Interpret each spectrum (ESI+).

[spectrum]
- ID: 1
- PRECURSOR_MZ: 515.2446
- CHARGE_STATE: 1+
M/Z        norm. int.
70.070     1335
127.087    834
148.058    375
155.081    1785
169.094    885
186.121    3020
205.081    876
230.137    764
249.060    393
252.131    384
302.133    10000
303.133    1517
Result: C21H35N6O9+; most likely C21H34N6O9 as [M+H]+. No structure assigned. RT 1.4 min.
Candidates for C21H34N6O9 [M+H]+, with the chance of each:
- CC(C)C(NC(=O)C(N)CC(N)=O)C(=O)N1CCCC1C(=O)NCC(=O)NC(CCC(=O)O)C(=O)O (in silico) 0.21
- other 0.79
Peak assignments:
- 127.087: C6H11N2O+
- 155.081: C7H11N2O2+
- 205.081: C7H13N2O5+
- 230.137: C11H20NO4+

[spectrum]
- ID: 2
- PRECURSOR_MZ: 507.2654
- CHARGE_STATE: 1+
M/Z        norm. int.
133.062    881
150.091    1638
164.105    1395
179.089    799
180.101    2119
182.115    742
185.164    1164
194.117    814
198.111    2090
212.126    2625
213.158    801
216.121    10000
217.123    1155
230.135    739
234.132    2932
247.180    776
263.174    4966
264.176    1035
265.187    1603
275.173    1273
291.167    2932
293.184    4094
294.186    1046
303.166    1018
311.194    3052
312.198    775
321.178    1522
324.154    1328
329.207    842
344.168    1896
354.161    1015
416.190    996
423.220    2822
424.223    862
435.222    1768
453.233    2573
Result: C21H39N4O10+; most likely C21H38N4O10 as [M+H]+. No structure assigned. Class: Carboxylic acids and derivatives. RT 0.8 min.
Candidates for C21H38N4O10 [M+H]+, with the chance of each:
- CC(C)CC(NC(=O)C(NCC(=O)C(O)C(O)C(O)CO)C(C)C)C(=O)NC(CC(N)=O)C(=O)O (in silico) 0.11
- CCC(C)C(NC(=O)C(NCC(=O)C(O)C(O)C(O)CO)C(C)C)C(=O)NC(CC(N)=O)C(=O)O (in silico) 0.05
- other 0.84
Peak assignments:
- 133.062: C4H9N2O3+
- 150.091: C9H12NO+
- 180.101: C10H14NO2+
- 182.115: C5H16N3O4+
- 185.164: C10H21N2O+
- 194.117: C11H16NO2+
- 213.158: C11H21N2O2+
- 234.132: C10H20NO5+
- 247.180: C15H23N2O+
- 265.187: C10H25N4O4+
- 291.167: C11H23N4O5+
- 303.166: C12H23N4O5+
- 321.178: C12H25N4O6+
- 416.190: C19H30NO9+ (C2H9N3O lost)
- 453.233: C21H33N4O7+ (3 H2O lost)

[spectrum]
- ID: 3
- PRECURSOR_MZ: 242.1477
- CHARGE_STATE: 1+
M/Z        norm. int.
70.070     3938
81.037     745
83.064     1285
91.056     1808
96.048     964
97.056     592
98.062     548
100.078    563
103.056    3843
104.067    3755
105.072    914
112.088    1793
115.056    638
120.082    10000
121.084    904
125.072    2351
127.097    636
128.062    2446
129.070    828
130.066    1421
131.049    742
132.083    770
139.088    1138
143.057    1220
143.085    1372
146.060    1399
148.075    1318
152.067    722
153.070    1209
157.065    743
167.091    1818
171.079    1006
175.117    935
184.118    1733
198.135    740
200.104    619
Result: The ion is C11H20N3O3+. Another ion of the same compound would help confirm this. RT 0.8 min.
Peak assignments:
- 98.062: C5H8NO+
- 103.056: C8H7+
- 112.088: C5H10N3+
- 115.056: C9H7+
- 120.082: C8H10N+
- 125.072: C6H9N2O+
- 129.070: C10H9+
- 130.066: C9H8N+
- 131.049: C9H7O+
- 132.083: C9H10N+
- 139.088: C7H11N2O+
- 146.060: C9H8NO+ (C2H12N2O2 lost)
- 148.075: C9H10NO+ (C2H10N2O2 lost)
- 200.104: C8H14N3O3+ (C3H6 lost)

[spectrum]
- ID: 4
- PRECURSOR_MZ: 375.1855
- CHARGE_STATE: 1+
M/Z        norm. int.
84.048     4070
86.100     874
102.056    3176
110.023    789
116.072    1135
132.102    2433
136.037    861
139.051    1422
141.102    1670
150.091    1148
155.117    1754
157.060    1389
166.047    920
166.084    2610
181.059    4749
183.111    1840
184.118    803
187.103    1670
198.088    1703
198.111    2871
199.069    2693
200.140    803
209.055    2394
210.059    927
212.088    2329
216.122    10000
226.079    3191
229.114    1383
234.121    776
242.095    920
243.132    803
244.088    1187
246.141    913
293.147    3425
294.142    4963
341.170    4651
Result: C15H27N4O7+; most likely C15H26N4O7 as [M+H]+. No structure assigned. RT 1.4 min.
Candidates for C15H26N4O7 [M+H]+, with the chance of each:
- Glu-Asn-Leu, CC(C)CC(NC(=O)C(CC(N)=O)NC(=O)C(N)CCC(=O)O)C(=O)O 0.10
- Glu-Asn-Ile, CCC(C)C(NC(=O)C(CC(N)=O)NC(=O)C(N)CCC(=O)O)C(=O)O 0.05
- other 0.85
Peak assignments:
- 102.056: C4H8NO2+
- 110.023: C5H4NO2+
- 116.072: C5H10NO2+
- 132.102: C6H14NO2+
- 139.051: C6H7N2O2+
- 141.102: C7H13N2O+
- 150.091: C9H12NO+
- 155.117: C8H15N2O+
- 157.060: C6H9N2O3+
- 198.088: C8H12N3O3+
- 200.140: C9H18N3O2+
- 212.088: C5H14N3O6+
- 229.114: C5H17N4O6+
- 242.095: C13H12N3O2+

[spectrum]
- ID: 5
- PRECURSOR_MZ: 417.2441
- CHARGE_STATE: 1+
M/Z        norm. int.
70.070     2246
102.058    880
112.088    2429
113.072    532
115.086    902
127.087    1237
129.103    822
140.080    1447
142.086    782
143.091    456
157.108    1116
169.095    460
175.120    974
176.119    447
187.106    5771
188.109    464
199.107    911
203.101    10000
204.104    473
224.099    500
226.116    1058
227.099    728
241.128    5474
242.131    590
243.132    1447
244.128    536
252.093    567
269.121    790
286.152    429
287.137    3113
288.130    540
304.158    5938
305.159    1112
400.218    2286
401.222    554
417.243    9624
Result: C17H33N6O6+; most likely C17H32N6O6 as [M+H]+. No structure assigned. RT 0.8 min.
Peak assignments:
- 112.088: C5H10N3+
- 113.072: C5H9N2O+
- 115.086: C5H11N2O+
- 127.087: C6H11N2O+
- 129.103: C6H13N2O+
- 142.086: C7H12NO2+
- 143.091: C5H11N4O+
- 157.108: C6H13N4O+
- 175.120: C6H15N4O2+
- 176.119: C10H14N3+
- 199.107: C9H15N2O3+
- 224.099: C5H14N5O5+
- 226.116: C5H16N5O5+
- 227.099: C5H15N4O6+
- 252.093: C6H14N5O6+
- 269.121: C6H17N6O6+
- 288.130: C10H18N5O5+
- 400.218: C17H30N5O6+ (NH3 lost)
- 417.243: C17H33N6O6+ (precursor)

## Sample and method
Source given for the study: food metagenome
Acquired on: maXis
Sample: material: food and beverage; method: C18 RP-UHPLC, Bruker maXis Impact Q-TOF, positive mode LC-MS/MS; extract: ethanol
Data set: Global Foodomics dataset 3500
